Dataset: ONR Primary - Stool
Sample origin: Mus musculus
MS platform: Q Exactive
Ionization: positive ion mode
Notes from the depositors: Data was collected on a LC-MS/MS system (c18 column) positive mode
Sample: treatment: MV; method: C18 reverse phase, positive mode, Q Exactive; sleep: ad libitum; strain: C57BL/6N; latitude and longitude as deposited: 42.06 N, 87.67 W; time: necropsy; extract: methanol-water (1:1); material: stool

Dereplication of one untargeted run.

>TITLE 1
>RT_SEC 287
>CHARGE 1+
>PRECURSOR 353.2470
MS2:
#1 353.249 <100> C24H33O2+ (precursor)
#2 335.237 <22> C24H31O+ (H2O lost)
#3 159.116 <17> C12H15+
#4 157.101 <14> C12H13+
#5 197.132 <10> C15H17+
#6 145.101 <9> C11H13+
#7 211.147 <9> C16H19+
#8 95.085 <8> C7H11+
#9 173.132 <7> C13H17+
#10 171.116 <7> C13H15+
#11 81.070 <6> C6H9+
#12 107.085 <6> C8H11+
#13 185.132 <6> C14H17+
#14 147.116 <6> C11H15+
#15 105.070 <6> C8H9+
#16 225.163 <6> C17H21+
#17 143.085 <6> C11H11+
#18 199.148 <6> C15H19+
#19 131.085 <6> C10H11+
#20 183.117 <6> C14H15+
#21 133.101 <6> C10H13+
#22 252.186 <6> C19H24+•
Call: Ion formula C24H33O2+; adduct and structure open. Class: Steroids and steroid derivatives.

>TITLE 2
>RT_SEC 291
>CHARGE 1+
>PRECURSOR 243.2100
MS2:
#1 243.210 <100> C18H27+ (precursor)
#2 161.132 <22> C12H17+ (C6H10 lost)
#3 147.116 <20> C11H15+ (C7H12 lost)
#4 121.101 <17> C9H13+
#5 131.086 <14> C10H11+
#6 173.133 <14> C13H17+ (C5H10 lost)
#7 95.085 <12> C7H11+
#8 135.117 <11> C10H15+
#9 117.070 <10> C9H9+
#10 133.101 <9> C10H13+
#11 159.116 <9> C12H15+ (C6H12 lost)
#12 109.101 <8> C8H13+
#13 145.101 <6> C11H13+ (C7H14 lost)
#14 81.070 <5> C6H9+
#15 119.086 <5> C9H11+
#16 91.054 <5> C7H7+
#17 93.070 <4> C7H9+
#18 107.086 <4> C8H11+
#19 105.070 <4> C8H9+
#20 187.148 <4> C14H19+ (C4H8 lost)
#21 67.054 <4> C5H7+
#22 84.081 <3>
Call: Formula only (level 4): ion C18H27+; adduct uncertain.

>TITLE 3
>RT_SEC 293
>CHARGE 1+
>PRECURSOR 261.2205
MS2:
#1 261.220 <100> C18H29O+ (precursor)
#2 121.101 <42> C9H13+
#3 93.070 <31> C7H9+
#4 243.210 <31> C18H27+ (H2O lost)
#5 95.085 <24> C7H11+
#6 135.116 <23> C10H15+
#7 161.132 <21> C12H17+
#8 107.085 <20> C8H11+
#9 81.070 <19> C6H9+
#10 147.116 <18> C11H15+
#11 149.132 <11> C11H17+
#12 145.101 <11> C11H13+
#13 67.054 <10> C5H7+
#14 79.054 <8> C6H7+
#15 133.101 <8> C10H13+
#16 91.054 <6> C7H7+
#17 105.070 <6> C8H9+
#18 163.148 <6> C12H19+ (C6H10O lost)
#19 119.085 <6> C9H11+
#20 173.132 <5> C13H17+ (C5H12O lost)
#21 170.906 <5>
#22 69.070 <5> C5H9+
Call: Ion formula C18H29O+; adduct and structure open.

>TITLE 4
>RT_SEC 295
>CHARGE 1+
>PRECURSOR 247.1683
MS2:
#1 247.169 <100> C16H23O2+ (precursor)
#2 187.148 <67> C14H19+ (C2H4O2 lost)
#3 119.085 <41> C9H11+
#4 211.148 <40> C16H19+ (2 H2O lost)
#5 229.158 <33> C16H21O+ (H2O lost)
#6 133.101 <24> C10H13+
#7 145.101 <22> C11H13+
#8 105.070 <21> C8H9+
#9 159.117 <19> C12H15+ (C4H8O2 lost)
#10 147.116 <18> C11H15+
#11 169.101 <18> C13H13+ (C3H10O2 lost)
#12 95.085 <16> C7H11+
#13 101.059 <16> C5H9O2+
#14 81.070 <16> C6H9+
#15 55.055 <14> C4H7+
#16 131.085 <14> C10H11+
#17 185.133 <14> C14H17+ (C2H6O2 lost)
#18 224.124 <13>
#19 107.086 <13> C8H11+
#20 173.096 <13> C12H13O+ (C4H10O lost)
#21 215.119 <13>
#22 93.070 <13> C7H9+
Call: Ion formula C16H23O2+; adduct and structure open.

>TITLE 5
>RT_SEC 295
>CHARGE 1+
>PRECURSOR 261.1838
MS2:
#1 261.184 <100> C17H25O2+ (precursor)
#2 133.101 <48> C10H13+
#3 201.164 <36> C15H21+ (C2H4O2 lost)
#4 147.116 <30> C11H15+
#5 119.085 <29> C9H11+
#6 225.164 <28> C17H21+ (2 H2O lost)
#7 95.085 <26> C7H11+
#8 121.101 <26> C9H13+
#9 107.085 <22> C8H11+
#10 105.070 <22> C8H9+
#11 161.132 <21> C12H17+
#12 159.117 <21> C12H15+
#13 145.100 <18> C11H13+
#14 183.116 <18> C14H15+ (C3H10O2 lost)
#15 93.070 <18> C7H9+
#16 81.070 <15> C6H9+
#17 243.173 <15> C17H23O+ (H2O lost)
#18 131.085 <15> C10H11+
#19 109.101 <14> C8H13+
#20 101.060 <13> C5H9O2+
#21 135.116 <12> C10H15+
#22 55.055 <11> C4H7+
Call: Ion formula C17H25O2+; adduct and structure open.

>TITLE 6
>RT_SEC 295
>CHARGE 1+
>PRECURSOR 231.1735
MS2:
#1 231.174 <100> C16H23O+ (precursor)
#2 213.163 <72> C16H21+ (H2O lost)
#3 105.070 <39> C8H9+
#4 119.085 <33> C9H11+
#5 171.117 <22> C13H15+ (C3H8O lost)
#6 157.101 <20> C12H13+ (C4H10O lost)
#7 107.085 <17> C8H11+
#8 145.101 <11> C11H13+ (C5H10O lost)
#9 131.085 <10> C10H11+
#10 185.132 <10> C14H17+ (C2H6O lost)
#11 133.100 <10> C10H13+ (C6H10O lost)
#12 143.085 <9> C11H11+ (C5H12O lost)
#13 95.085 <8> C7H11+
#14 93.070 <7> C7H9+
#15 81.070 <6> C6H9+
#16 197.100 <6>
#17 196.094 <5>
#18 121.101 <5> C9H13+
#19 159.117 <3> C12H15+ (C4H8O lost)
#20 109.101 <3> C8H13+
#21 187.088 <3>
#22 214.167 <3>
Call: Ion formula C16H23O+; adduct and structure open.

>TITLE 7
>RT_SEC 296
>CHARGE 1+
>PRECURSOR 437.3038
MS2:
#1 159.117 <100> C12H15+
#2 437.302 <92> C29H41O3+ (precursor)
#3 187.148 <74> C14H19+
#4 175.148 <47> C13H19+
#5 185.132 <43> C14H17+
#6 95.085 <42> C7H11+
#7 173.132 <40> C13H17+
#8 145.101 <39> C11H13+
#9 204.174 <32>
#10 133.101 <31> C10H13+
#11 189.163 <31> C14H21+
#12 161.132 <31> C12H17+
#13 119.085 <29> C9H11+
#14 201.163 <29> C15H21+
#15 147.116 <29> C11H15+
#16 107.085 <27> C8H11+
#17 267.207 <26>
#18 199.147 <24> C15H19+
#19 81.070 <23> C6H9+
#20 157.101 <23> C12H13+
#21 203.143 <22> C14H19O+
#22 105.070 <22> C8H9+
Call: Ion formula C29H41O3+; adduct and structure open.

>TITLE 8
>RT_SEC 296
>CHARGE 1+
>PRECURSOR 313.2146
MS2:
#1 313.215 <100> C21H29O2+ (precursor)
#2 133.101 <89> C10H13+
#3 119.085 <52> C9H11+
#4 171.117 <47> C13H15+
#5 157.101 <24> C12H13+
#6 185.132 <20> C14H17+
#7 159.117 <14> C12H15+
#8 145.101 <13> C11H13+
#9 199.147 <13> C15H19+
#10 95.085 <9> C7H11+
#11 173.132 <9> C13H17+
#12 277.194 <8> C21H25+ (2 H2O lost)
#13 183.116 <7> C14H15+
#14 213.164 <7> C16H21+
#15 295.205 <6> C21H27O+ (H2O lost)
#16 117.070 <6> C9H9+
#17 107.085 <6> C8H11+
#18 93.070 <5> C7H9+
#19 143.085 <5> C11H11+
#20 81.070 <5> C6H9+
#21 105.070 <5> C8H9+
#22 147.117 <5> C11H15+
Call: Best ion formula, uncertain: C21H29O2+.
